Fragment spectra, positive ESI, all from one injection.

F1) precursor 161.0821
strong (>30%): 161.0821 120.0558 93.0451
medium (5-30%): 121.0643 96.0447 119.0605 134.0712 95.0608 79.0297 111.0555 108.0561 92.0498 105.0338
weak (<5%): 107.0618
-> The ion is C8H9N4+. (p = 0.97). Retention time: 0.2 min.
Peak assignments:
- 79.0297: C4H3N2+ (C4H6N2 lost)
- 92.0498: C6H6N+ (C2H3N3 lost)
- 93.0451: C5H5N2+ (C3H4N2 lost)
- 95.0608: C5H7N2+ (C3H2N2 lost)
- 108.0561: C5H6N3+ (C3H3N lost)
- 119.0605: C7H7N2+ (CH2N2 lost)
- 120.0558: C6H6N3+ (C2H3N lost)
- 121.0643: C6H7N3+•
- 134.0712: C7H8N3+ (HCN lost)
- 161.0821: precursor

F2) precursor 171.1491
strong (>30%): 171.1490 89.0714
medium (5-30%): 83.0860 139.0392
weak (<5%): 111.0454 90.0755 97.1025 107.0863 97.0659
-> Ion C9H19N2O+, likely [M+H]+ of C9H18N2O; structure open. (p = 0.91). Retention time: 0.3 min.
Structure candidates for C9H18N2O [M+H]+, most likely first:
- 3-Cyclohexyl-1,1-dimethylurea, CN(C)C(=O)NC1CCCCC1: 0.25
- 1-Cyclohexyl-3-ethylurea, CCNC(=O)NC1CCCCC1: 0.05
- something else: 0.70
Peak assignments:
- 83.0860: C6H11+ (C3H8N2O lost)
- 89.0714: C3H9N2O+ (C6H10 lost)
- 107.0863: C8H11+ (CH8N2O lost)
- 171.1490: precursor

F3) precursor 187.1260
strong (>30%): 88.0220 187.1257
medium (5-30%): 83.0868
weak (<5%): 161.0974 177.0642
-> Ion C9H19N2S+, likely [M+H]+ of C9H18N2S; structure open. (p = 0.90). Retention time: 0.3 min.
Structure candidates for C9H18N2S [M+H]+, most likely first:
- 3-cyclohexyl-1,1-dimethylthiourea, CN(C)C(=S)NC1CCCCC1: 0.28
- something else: 0.72
Peak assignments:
- 88.0220: C3H6NS+ (C6H13N lost)
- 187.1257: precursor

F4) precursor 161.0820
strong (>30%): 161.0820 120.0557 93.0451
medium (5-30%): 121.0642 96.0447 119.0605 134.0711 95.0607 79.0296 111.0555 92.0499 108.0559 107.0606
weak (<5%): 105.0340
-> The ion is C8H9N4+. (p = 0.97). Retention time: 0.3 min.
Peak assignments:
- 79.0296: C4H3N2+ (C4H6N2 lost)
- 92.0499: C6H6N+ (C2H3N3 lost)
- 93.0451: C5H5N2+ (C3H4N2 lost)
- 95.0607: C5H7N2+ (C3H2N2 lost)
- 107.0606: C6H7N2+ (C2H2N2 lost)
- 108.0559: C5H6N3+ (C3H3N lost)
- 119.0605: C7H7N2+ (CH2N2 lost)
- 120.0557: C6H6N3+ (C2H3N lost)
- 121.0642: C6H7N3+•
- 134.0711: C7H8N3+ (HCN lost)
- 161.0820: precursor

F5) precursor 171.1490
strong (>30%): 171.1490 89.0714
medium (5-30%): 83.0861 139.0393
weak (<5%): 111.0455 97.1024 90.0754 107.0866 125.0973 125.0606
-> Ion C9H19N2O+, likely [M+H]+ of C9H18N2O; structure open. (p = 0.91). Retention time: 0.4 min.
Structure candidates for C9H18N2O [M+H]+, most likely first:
- 3-Cyclohexyl-1,1-dimethylurea, CN(C)C(=O)NC1CCCCC1: 0.25
- 1-Cyclohexyl-3-ethylurea, CCNC(=O)NC1CCCCC1: 0.05
- something else: 0.70
Peak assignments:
- 83.0861: C6H11+ (C3H8N2O lost)
- 89.0714: C3H9N2O+ (C6H10 lost)
- 171.1490: precursor

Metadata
Source given for the study: environmental samples
MS platform: Q-Exactive
Preparation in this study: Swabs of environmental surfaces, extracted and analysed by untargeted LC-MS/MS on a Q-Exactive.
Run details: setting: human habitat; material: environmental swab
Project: MS Human Habitat Group 2
